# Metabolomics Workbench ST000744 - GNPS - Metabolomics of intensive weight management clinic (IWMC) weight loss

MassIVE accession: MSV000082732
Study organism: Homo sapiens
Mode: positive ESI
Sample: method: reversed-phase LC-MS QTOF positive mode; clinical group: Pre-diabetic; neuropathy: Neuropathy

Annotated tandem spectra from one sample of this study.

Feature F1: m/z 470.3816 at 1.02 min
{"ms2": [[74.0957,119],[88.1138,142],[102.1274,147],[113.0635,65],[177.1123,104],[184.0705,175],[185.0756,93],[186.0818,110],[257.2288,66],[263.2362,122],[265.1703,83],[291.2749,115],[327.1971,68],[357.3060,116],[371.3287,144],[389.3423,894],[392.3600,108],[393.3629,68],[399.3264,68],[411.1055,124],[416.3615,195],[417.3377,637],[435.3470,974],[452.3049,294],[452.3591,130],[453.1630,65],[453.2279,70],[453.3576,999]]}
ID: Composition C27H52NO5+; not identified further. Confidence 0.94.
Assigned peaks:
263.2362 C18H31O+
371.3287 C26H43O+ (loss of CH9NO4)
389.3423 C26H45O2+ (loss of CH7NO3)
399.3264 C27H43O2+ (loss of H9NO3)
417.3377 C27H45O3+ (loss of 2 H2O + NH3)
435.3470 C27H47O4+ (loss of H2O + NH3)
453.3576 C27H49O5+ (loss of NH3)

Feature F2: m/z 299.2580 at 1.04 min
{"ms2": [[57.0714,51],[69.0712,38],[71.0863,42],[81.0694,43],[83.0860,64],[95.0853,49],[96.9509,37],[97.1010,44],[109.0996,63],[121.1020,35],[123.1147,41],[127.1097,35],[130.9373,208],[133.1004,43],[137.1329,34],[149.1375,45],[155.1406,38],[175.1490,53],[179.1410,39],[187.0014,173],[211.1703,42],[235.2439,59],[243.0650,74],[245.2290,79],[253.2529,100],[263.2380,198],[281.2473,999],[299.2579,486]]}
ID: Likely formula C18H34O3 ([M+H]+, ion C18H35O3+). Class: Fatty Acyls. Confidence 0.97.
Candidates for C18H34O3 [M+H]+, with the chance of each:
10-Oxooctadecanoic acid, CCCCCCCCC(=O)CCCCCCCCC(=O)O, p=16%
FA 18:1+1O, CCCCCCCCC1OC1CCCCCCCC(=O)O, p=7%
9-Oxooctadecanoic acid, CCCCCCCCCC(=O)CCCCCCCC(=O)O, p=4%
8-oxo-octadecanoic acid, CCCCCCCCCCC(=O)CCCCCCC(=O)O, p=4%
other, p=69%
Assigned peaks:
71.0863 C5H11+
81.0694 C6H9+
83.0860 C6H11+
95.0853 C7H11+
97.1010 C7H13+
133.1004 C10H13+
211.1703 C13H23O2+ (loss of C5H12O)
253.2529 C17H33O+ (loss of CH2O2)
263.2380 C18H31O+ (loss of 2 H2O)
281.2473 C18H33O2+ (loss of H2O)
299.2579 C18H35O3+ precursor

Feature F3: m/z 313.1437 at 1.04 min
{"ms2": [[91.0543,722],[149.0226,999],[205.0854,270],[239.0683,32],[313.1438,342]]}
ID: Composition C19H21O4+; not identified further. Class: Benzene and substituted derivatives. Confidence 1.00.
Assigned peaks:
91.0543 C7H7+
149.0226 C8H5O3+
205.0854 C12H13O3+
313.1438 C19H21O4+ precursor

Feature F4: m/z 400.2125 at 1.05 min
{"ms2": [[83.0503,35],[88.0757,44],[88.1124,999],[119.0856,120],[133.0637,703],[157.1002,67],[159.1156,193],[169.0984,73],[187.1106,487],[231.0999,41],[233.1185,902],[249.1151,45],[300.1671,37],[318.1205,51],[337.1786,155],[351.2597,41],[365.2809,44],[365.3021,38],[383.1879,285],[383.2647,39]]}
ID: Composition C23H30NO5+; not identified further. Confidence 0.99.
Assigned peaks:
119.0856 C9H11+
133.0637 C9H9O+
157.1002 C12H13+
159.1156 C12H15+
187.1106 C13H15O+
231.0999 C14H15O3+
233.1185 C14H17O3+
337.1786 C22H25O3+ (loss of CH5NO2)

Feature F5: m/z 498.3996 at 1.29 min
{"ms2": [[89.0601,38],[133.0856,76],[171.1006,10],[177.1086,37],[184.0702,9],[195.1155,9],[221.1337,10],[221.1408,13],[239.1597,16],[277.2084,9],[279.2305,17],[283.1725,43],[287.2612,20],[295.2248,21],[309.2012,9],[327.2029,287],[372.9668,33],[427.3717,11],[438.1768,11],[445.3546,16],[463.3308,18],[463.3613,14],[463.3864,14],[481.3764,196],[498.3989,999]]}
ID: Likely formula C25H52O8 ([M+NH4]+, ion C25H56NO8+). Class: Organooxygen compounds. Confidence 0.95.
Candidates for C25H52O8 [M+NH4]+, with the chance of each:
CCCCCCCCCCCOCCOCCOCCOCCOCCOCCOCCO, p=30%
CCCCCCCCCC(C)OCCOCCOCCOCCOCCOCCOCCO (in silico), p=6%
other, p=64%
Assigned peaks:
89.0601 C4H9O2+
133.0856 C6H13O3+
327.2029 C14H31O8+
445.3546 C25H49O6+ (loss of 2 H2O + NH3)
463.3613 C25H51O7+ (loss of H2O + NH3)
481.3764 C25H53O8+ (loss of NH3)
498.3989 C25H56NO8+ precursor

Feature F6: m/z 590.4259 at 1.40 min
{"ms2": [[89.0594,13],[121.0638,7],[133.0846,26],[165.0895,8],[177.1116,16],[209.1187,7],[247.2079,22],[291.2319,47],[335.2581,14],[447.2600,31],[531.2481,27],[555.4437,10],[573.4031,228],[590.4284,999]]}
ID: Likely formula C31H56O9 ([M+NH4]+, ion C31H60NO9+). Class: Phenol ethers. Confidence 0.94.
Candidates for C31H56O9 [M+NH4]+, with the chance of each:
CCCCCCCCCc1ccc(OCCOCCOCCOCCOCCOCCOCCOCCO)cc1, p=43%
CCCCCCC(C)(C)c1ccc(OCCOCCOCCOCCOCCOCCOCCOCCO)cc1, p=11%
CCCCC(CCCC)c1ccc(OCCOCCOCCOCCOCCOCCOCCOCCO)cc1, p=4%
CCC(C)CCC(CC)c1ccc(OCCOCCOCCOCCOCCOCCOCCOCCO)cc1, p=4%
other, p=38%
Assigned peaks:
291.2319 C19H31O2+
447.2600 C22H39O9+
573.4031 C31H57O9+ (loss of NH3)
590.4284 C31H60NO9+ precursor

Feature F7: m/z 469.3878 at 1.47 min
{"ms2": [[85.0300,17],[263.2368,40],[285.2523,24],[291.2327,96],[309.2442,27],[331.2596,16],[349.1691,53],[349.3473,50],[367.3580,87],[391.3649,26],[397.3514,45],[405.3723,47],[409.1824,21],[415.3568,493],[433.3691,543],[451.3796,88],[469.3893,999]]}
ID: Likely formula C28H52O5 ([M+H]+, ion C28H53O5+). Confidence 0.87.
Assigned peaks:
263.2368 C18H31O+
309.2442 C19H33O3+
349.3473 C24H45O+
367.3580 C24H47O2+
405.3723 C27H49O2+ (loss of CH2O2 + H2O)
415.3568 C28H47O2+ (loss of 3 H2O)
433.3691 C28H49O3+ (loss of 2 H2O)
451.3796 C28H51O4+ (loss of H2O)
469.3893 C28H53O5+ precursor

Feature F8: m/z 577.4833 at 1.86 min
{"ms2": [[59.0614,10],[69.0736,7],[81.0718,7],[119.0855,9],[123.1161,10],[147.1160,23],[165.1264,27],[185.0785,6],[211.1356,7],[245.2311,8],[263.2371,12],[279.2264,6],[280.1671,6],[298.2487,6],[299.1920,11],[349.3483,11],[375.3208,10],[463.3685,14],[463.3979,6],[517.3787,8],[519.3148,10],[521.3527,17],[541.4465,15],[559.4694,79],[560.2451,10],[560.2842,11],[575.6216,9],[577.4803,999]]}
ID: Composition C36H65O5+; not identified further. Confidence 0.93.
Assigned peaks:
119.0855 C9H11+
123.1161 C9H15+
147.1160 C11H15+
165.1264 C11H17O+
263.2371 C18H31O+
349.3483 C24H45O+
559.4694 C36H63O4+ (loss of H2O)
577.4803 C36H65O5+ precursor

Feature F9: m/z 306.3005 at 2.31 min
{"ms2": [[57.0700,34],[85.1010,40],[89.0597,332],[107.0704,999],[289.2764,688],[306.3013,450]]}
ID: Likely formula C17H36O3 ([M+NH4]+, ion C17H40NO3+). Class: Organooxygen compounds. Confidence 0.95.
Candidates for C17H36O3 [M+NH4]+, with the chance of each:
2-(2-tridecoxyethoxy)ethanol, CCCCCCCCCCCCCOCCOCCO, p=44%
2-[2-(11-methyldodecoxy)ethoxy]ethanol, CC(C)CCCCCCCCCCOCCOCCO, p=3%
other, p=53%
Assigned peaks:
85.1010 C6H13+
107.0704 C4H11O3+
306.3013 C17H40NO3+ precursor

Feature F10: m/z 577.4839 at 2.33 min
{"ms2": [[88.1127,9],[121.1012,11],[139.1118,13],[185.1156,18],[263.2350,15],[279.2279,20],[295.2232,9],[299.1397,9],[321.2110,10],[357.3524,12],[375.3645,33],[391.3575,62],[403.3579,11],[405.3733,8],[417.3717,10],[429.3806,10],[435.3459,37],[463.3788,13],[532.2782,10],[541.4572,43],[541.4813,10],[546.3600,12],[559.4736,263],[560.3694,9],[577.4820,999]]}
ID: Ion formula probably C36H65O5+. This ion alone may not settle the call. Confidence 0.86.
Assigned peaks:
121.1012 C9H13+
139.1118 C9H15O+
263.2350 C18H31O+
357.3524 C26H45+
375.3645 C26H47O+
391.3575 C26H47O2+
403.3579 C27H47O2+
435.3459 C27H47O4+
463.3788 C29H51O4+
541.4572 C36H61O3+ (loss of 2 H2O)
559.4736 C36H63O4+ (loss of H2O)
577.4820 C36H65O5+ precursor

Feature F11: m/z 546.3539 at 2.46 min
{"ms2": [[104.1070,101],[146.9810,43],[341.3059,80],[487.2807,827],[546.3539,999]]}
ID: [M+Na]+ of LPC 18:0, C26H54NO7P; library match, given at the level the spectrum supports. Compound class: lysophosphatidylcholine.
Assigned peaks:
104.1070 C5H14NO+
146.9810 C2H5NaO4P+
341.3059 C21H41O3+
487.2807 C23H45NaO7P+ (loss of C3H9N)
546.3539 C26H54NNaO7P+ precursor

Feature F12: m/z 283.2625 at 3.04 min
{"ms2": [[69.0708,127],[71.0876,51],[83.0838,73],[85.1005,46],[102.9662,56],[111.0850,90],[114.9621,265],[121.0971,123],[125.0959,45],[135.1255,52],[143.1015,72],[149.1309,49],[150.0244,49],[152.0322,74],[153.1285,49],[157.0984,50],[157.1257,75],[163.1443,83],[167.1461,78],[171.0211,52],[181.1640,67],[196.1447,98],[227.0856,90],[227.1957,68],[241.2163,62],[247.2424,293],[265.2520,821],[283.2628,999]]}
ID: Composition C18H35O2+; not identified further. Class: Fatty Acyls. Possibly formed in the source. Confidence 0.94.
Assigned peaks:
69.0708 C5H9+
85.1005 C6H13+
125.0959 C8H13O+
241.2163 C15H29O2+ (loss of C3H6)
247.2424 C18H31+ (loss of 2 H2O)
265.2520 C18H33O+ (loss of H2O)
283.2628 C18H35O2+ precursor

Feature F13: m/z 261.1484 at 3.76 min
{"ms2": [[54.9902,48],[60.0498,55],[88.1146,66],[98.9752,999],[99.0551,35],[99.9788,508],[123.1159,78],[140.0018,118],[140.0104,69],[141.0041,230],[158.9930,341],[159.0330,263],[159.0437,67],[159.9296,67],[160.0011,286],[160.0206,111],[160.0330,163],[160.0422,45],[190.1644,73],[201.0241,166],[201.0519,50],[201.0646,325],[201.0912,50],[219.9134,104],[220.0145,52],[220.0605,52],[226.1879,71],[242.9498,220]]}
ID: Unknown.

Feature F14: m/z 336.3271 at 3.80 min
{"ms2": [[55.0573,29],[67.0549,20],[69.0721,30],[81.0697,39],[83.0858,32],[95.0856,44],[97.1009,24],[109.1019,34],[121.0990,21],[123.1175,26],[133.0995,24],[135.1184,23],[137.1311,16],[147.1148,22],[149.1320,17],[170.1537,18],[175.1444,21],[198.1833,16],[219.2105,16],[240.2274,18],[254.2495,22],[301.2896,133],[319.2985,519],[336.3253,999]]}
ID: Composition C22H42NO+; not identified further. Confidence 0.99.
Assigned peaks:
81.0697 C6H9+
83.0858 C6H11+
95.0856 C7H11+
97.1009 C7H13+
109.1019 C8H13+
123.1175 C9H15+
301.2896 C22H37+ (loss of H2O + NH3)
319.2985 C22H39O+ (loss of NH3)
336.3253 C22H42NO+ precursor

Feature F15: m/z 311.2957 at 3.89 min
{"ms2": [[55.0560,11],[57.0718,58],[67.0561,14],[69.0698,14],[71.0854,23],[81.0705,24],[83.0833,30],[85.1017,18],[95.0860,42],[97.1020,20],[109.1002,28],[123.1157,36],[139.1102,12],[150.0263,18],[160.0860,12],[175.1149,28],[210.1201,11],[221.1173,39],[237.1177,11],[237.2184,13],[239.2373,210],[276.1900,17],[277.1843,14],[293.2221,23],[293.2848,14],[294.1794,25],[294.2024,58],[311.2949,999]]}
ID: Composition C20H39O2+; not identified further. Class: Fatty Acyls. Confidence 0.94.
Candidates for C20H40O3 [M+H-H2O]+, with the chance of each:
3-hydroxybutyl hexadecanoate, CCCCCCCCCCCCCCCC(=O)OCCC(C)O, p=8%
2-hydroxybutyl hexadecanoate, CCCCCCCCCCCCCCCC(=O)OCC(O)CC, p=6%
other, p=86%
Assigned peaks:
69.0698 C5H9+
71.0854 C5H11+
81.0705 C6H9+
85.1017 C6H13+
95.0860 C7H11+
97.1020 C7H13+
109.1002 C8H13+
123.1157 C9H15+
239.2373 C16H31O+ (loss of C4H8O)
293.2848 C20H37O+ (loss of H2O)
311.2949 C20H39O2+ precursor

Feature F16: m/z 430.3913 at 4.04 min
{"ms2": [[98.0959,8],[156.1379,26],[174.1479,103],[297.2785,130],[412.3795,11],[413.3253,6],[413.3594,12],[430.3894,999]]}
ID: Likely formula C25H51NO4 ([M+H]+, ion C25H52NO4+). Class: Fatty Acyls. Confidence 0.98.
Candidates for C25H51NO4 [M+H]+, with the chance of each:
CCCCCCCCCCCCCCCC(=O)OC(C)CN(CC(C)O)CC(C)O (in silico), p=17%
other, p=83%
Assigned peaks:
98.0959 C6H12N+
156.1379 C9H18NO+
174.1479 C9H20NO2+
297.2785 C19H37O2+
412.3795 C25H50NO3+ (loss of H2O)
413.3594 C25H49O4+ (loss of NH3)
430.3894 C25H52NO4+ precursor

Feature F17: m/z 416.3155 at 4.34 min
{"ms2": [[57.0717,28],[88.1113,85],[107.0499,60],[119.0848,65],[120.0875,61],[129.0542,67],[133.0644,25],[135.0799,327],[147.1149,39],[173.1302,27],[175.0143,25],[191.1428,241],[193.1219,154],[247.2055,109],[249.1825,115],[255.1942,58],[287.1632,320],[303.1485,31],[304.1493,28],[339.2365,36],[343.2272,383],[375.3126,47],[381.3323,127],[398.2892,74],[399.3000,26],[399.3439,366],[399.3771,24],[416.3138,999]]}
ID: Composition C26H42NO3+; not identified further. Class: Benzene and substituted derivatives. Confidence 0.93.
Assigned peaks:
107.0499 C7H7O+
119.0848 C9H11+
129.0542 C6H9O3+
133.0644 C9H9O+
135.0799 C9H11O+
191.1428 C13H19O+
193.1219 C12H17O2+
247.2055 C17H27O+
255.1942 C15H27O3+
287.1632 C18H23O3+
343.2272 C22H31O3+ (loss of C4H11N)
375.3126 C24H41NO2+•
416.3138 C26H42NO3+ precursor

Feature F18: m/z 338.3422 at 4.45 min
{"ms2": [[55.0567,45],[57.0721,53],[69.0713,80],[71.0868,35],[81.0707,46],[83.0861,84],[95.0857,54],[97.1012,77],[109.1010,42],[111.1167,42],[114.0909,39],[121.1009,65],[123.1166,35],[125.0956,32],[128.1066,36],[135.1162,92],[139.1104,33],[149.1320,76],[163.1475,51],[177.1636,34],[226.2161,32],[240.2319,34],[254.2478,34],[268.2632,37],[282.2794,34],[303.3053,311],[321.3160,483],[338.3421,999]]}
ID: Lipid FA 22:1 amide (C22H43NO, [M+H]+), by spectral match. The chain is known only by its carbons and double bonds. (fatty acid amide).
Assigned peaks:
81.0707 C6H9+
83.0861 C6H11+
95.0857 C7H11+
97.1012 C7H13+
109.1010 C8H13+
111.1167 C8H15+
114.0909 C6H12NO+
121.1009 C9H13+
123.1166 C9H15+
125.0956 C8H13O+
128.1066 C7H14NO+
135.1162 C10H15+
139.1104 C9H15O+
149.1320 C11H17+
163.1475 C12H19+
177.1636 C13H21+
226.2161 C14H28NO+
240.2319 C15H30NO+ (loss of C7H14)
254.2478 C16H32NO+ (loss of C6H12)
303.3053 C22H39+ (loss of H2O + NH3)
321.3160 C22H41O+ (loss of NH3)
338.3421 C22H44NO+ precursor

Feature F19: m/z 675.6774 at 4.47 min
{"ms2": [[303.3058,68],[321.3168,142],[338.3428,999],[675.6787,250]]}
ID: Composition C44H87N2O2+; not identified further. Class: Fatty Acyls. Confidence 0.98.
Assigned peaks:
303.3058 C22H39+
321.3168 C22H41O+
338.3428 C22H44NO+
675.6787 C44H87N2O2+ precursor

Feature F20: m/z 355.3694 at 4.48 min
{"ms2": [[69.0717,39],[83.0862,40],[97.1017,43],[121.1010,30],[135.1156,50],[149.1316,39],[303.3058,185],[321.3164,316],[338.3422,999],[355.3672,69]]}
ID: Ion formula probably C22H47N2O+. Confidence 0.81.
Assigned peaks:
83.0862 C6H11+
97.1017 C7H13+
135.1156 C10H15+
338.3422 C22H44NO+ (loss of NH3)
355.3672 C22H47N2O+ precursor

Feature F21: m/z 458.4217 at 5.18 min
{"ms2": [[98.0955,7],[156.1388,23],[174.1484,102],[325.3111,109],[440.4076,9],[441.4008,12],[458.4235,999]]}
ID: Likely formula C27H55NO4 ([M+H]+, ion C27H56NO4+). Class: Fatty Acyls. Confidence 0.94.
Candidates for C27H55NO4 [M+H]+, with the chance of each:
CCCCCCCCCCCCCCCCCC(=O)OC(C)CN(CC(C)O)CC(C)O (in silico), p=10%
other, p=90%
Assigned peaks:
98.0955 C6H12N+
156.1388 C9H18NO+
174.1484 C9H20NO2+
325.3111 C21H41O2+
440.4076 C27H54NO3+ (loss of H2O)
458.4235 C27H56NO4+ precursor

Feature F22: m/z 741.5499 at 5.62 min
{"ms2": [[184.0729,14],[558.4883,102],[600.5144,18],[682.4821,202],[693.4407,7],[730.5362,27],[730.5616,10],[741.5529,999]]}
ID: Likely formula C39H79N2O7P ([M+Na]+, ion C39H79N2NaO7P+). Class: Sphingolipids. Confidence 0.96.
Assigned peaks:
682.4821 C36H70NNaO7P+ (loss of C3H9N)
741.5529 C39H79N2NaO7P+ precursor
